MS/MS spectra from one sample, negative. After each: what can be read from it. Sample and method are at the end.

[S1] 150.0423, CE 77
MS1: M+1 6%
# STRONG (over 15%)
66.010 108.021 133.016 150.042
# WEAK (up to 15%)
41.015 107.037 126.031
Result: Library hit: guanine; C5H5N5O; [M-H]-; Nc1nc(=O)c2[nH]cnc2[nH]1. Elutes at 4.9 min.
Annotated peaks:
  107.037 C4H3N4- (loss of HNCO)
  108.021 C4H2N3O- (loss of CH2N2)
  150.042 precursor

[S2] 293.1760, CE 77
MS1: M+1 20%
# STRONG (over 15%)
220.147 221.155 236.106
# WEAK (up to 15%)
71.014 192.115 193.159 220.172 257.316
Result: Not annotated. Elutes at 4.9 min.

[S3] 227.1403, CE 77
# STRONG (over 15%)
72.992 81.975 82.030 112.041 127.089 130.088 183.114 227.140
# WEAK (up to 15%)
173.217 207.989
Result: Composition C11H19N2O3-; not identified further. Confidence 0.99. Elutes at 4.9 min.
Annotated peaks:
  82.030 C4H4NO- (loss of C7H15NO2)
  112.041 C5H6NO2- (loss of C6H13NO)
  127.089 C6H11N2O- (loss of C5H8O2)
  130.088 C6H12NO2- (loss of C5H7NO)
  183.114 C9H15N2O2- (loss of C2H4O)
  227.140 precursor

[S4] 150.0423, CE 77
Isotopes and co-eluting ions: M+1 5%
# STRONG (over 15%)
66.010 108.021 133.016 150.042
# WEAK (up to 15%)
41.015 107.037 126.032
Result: Neutral formula C5H5N5O ([M-H]-); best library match guanine, SMILES c12[nH]cnc1[nH]c(N)nc2=O. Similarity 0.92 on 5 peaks. Elutes at 4.9 min.
Annotated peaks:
  107.037 C4H3N4- (loss of HNCO)
  108.021 C4H2N3O- (loss of CH2N2)
  150.042 precursor

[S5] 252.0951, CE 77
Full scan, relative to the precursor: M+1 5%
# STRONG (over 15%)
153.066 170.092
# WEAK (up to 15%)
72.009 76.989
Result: No annotation. Elutes at 5.0 min.

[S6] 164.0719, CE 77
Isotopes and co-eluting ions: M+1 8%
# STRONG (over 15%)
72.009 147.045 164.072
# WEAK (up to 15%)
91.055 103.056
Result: C9H11NO2, seen as [M-H]-; assigned to Phenylalanine, NC(Cc1ccccc1)C(=O)O. Confidence 0.97. Elutes at 5.0 min.
Structure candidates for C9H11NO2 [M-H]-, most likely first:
  Phenylalanine, NC(Cc1ccccc1)C(=O)O (0.97)
  other (0.03)
Annotated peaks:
  72.009 C2H2NO2- (loss of C7H8)
  91.055 C7H7- (piece *Cc1ccccc1)
  103.056 C8H7- (loss of CH3NO2)
  147.045 C9H7O2- (loss of NH3)
  164.072 precursor

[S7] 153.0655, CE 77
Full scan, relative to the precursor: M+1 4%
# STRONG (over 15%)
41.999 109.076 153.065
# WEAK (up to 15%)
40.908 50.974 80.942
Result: No annotation. Elutes at 5.0 min.

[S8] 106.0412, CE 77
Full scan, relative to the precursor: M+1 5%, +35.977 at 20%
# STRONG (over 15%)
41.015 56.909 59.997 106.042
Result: Composition C5H4N3-; not identified further. Confidence 0.94. Elutes at 5.0 min.

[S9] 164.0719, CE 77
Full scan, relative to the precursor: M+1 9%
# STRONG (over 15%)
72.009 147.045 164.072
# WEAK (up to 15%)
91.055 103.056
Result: C9H11NO2, seen as [M-H]-; assigned to Phenylalanine, NC(Cc1ccccc1)C(=O)O. Confidence 0.97. Elutes at 5.1 min.
Structure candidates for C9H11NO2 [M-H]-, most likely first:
  Phenylalanine, NC(Cc1ccccc1)C(=O)O (0.97)
  other (0.03)
Annotated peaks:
  72.009 C2H2NO2- (loss of C7H8)
  91.055 C7H7- (piece *Cc1ccccc1)
  103.056 C8H7- (loss of CH3NO2)
  147.045 C9H7O2- (loss of NH3)
  164.072 precursor

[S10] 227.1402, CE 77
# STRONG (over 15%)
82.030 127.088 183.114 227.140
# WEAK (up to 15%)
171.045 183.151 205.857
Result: Composition C11H19N2O3-; not identified further. Confidence 0.99. Elutes at 5.1 min.
Annotated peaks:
  82.030 C4H4NO- (loss of C7H15NO2)
  127.088 C6H11N2O- (loss of C5H8O2)
  183.114 C9H15N2O2- (loss of C2H4O)
  183.151 C10H19N2O- (loss of CO2)
  227.140 precursor

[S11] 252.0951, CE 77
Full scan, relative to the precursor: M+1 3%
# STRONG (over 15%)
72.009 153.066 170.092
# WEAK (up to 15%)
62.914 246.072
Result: Unknown. Elutes at 5.1 min.

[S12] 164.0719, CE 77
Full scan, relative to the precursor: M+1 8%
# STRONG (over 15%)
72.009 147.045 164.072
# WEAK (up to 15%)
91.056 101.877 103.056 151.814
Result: C9H11NO2, seen as [M-H]-; assigned to Phenylalanine, NC(Cc1ccccc1)C(=O)O. Confidence 0.97. Elutes at 5.1 min.
Structure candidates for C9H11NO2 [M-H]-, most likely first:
  Phenylalanine, NC(Cc1ccccc1)C(=O)O (0.97)
  other (0.03)
Annotated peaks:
  72.009 C2H2NO2- (loss of C7H8)
  91.056 C7H7- (piece *Cc1ccccc1)
  103.056 C8H7- (loss of CH3NO2)
  147.045 C9H7O2- (loss of NH3)
  164.072 precursor

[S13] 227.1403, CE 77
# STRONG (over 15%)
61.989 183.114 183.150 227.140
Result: Composition C11H19N2O3-; not identified further. Confidence 0.92. Elutes at 5.1 min.
Annotated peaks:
  183.114 C9H15N2O2- (loss of C2H4O)
  183.150 C10H19N2O- (loss of CO2)
  227.140 precursor

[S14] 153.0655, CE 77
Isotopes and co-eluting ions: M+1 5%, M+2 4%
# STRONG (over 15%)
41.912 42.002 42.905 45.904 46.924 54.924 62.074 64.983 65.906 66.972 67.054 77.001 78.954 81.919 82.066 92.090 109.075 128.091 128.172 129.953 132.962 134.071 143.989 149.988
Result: Unknown. Elutes at 5.1 min.

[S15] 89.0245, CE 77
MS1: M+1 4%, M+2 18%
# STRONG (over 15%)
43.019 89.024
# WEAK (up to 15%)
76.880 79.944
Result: Composition C3H5O3-; not identified further. May be an in-source fragment. Confidence 1.00. Elutes at 5.1 min.
Annotated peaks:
  43.019 C2H3O- (loss of CH2O2)
  89.024 precursor

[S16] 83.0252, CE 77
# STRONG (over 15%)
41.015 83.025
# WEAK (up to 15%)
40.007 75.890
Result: Composition C3H3N2O-; not identified further. Confidence 1.00. Elutes at 5.1 min.
Structure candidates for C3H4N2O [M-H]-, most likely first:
  1,3-Dihydroimidazol-2-one, O=c1[nH]cc[nH]1 (0.11)
  other (0.89)

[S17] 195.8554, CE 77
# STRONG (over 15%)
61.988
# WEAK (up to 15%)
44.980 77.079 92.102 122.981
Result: Not annotated. Elutes at 5.2 min.

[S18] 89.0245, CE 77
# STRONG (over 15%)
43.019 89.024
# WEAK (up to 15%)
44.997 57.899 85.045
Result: Composition C3H5O3-; not identified further. May be an in-source fragment. Confidence 1.00. Elutes at 5.3 min.
Annotated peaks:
  43.019 C2H3O- (loss of CH2O2)
  89.024 precursor

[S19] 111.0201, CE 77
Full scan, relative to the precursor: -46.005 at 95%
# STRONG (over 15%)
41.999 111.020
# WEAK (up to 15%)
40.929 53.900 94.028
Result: Composition C4H3N2O2-; not identified further. Confidence 1.00. Elutes at 5.3 min.
Annotated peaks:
  41.999 CNO- (loss of C3H3NO)
  111.020 precursor

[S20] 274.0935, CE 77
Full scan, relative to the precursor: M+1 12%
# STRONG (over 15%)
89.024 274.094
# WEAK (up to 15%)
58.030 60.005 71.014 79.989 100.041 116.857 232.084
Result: C11H16NO7-; most likely C11H17NO7 as [M-H]-. No structure assigned. Confidence 0.95. Elutes at 5.4 min.
Structure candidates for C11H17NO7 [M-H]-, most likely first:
  CC(O)=NC1C2OCC(O2)C(O)C1OC(C)C(=O)O (0.43)
  CC(=O)NC1C2COC(O2)C(O)C1OC(C)C(=O)O (0.06)
  other (0.51)
Annotated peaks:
  58.030 C2H4NO-
  71.014 C3H3O2-
  89.024 C3H5O3- (loss of C8H11NO4)
  100.041 C4H6NO2- (loss of C7H10O5)
  232.084 C9H14NO6- (loss of C2H2O)
  274.094 precursor

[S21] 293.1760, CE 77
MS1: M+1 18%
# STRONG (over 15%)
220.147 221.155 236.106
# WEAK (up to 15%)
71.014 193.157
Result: Composition C17H25O4-; not identified further. Confidence 1.00. Elutes at 5.5 min.
Annotated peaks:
  71.014 C3H3O2-
  220.147 C14H20O2-•
  221.155 C14H21O2- (loss of C3H4O2)
  236.106 C13H16O4-•

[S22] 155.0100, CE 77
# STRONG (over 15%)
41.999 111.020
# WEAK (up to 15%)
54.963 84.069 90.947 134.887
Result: C5H3N2O4-; most likely C5H4N2O4 as [M-H]-. No structure assigned. Confidence 0.99. Elutes at 5.5 min.
Structure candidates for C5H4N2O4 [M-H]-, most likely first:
  Orotic acid, O=C(O)c1cc(O)nc(O)n1 (0.38)
  other (0.62)
Annotated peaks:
  41.999 CNO- (loss of C4H3NO3)
  111.020 C4H3N2O2- (loss of CO2)

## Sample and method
Organism: Escherichia coli
Acquired on: Thermo Orbitrap Exploris 240
Run details: dose: 4x MIC; time: 0 h; strain: clinical isolate; material: bacterial cell pellet
Data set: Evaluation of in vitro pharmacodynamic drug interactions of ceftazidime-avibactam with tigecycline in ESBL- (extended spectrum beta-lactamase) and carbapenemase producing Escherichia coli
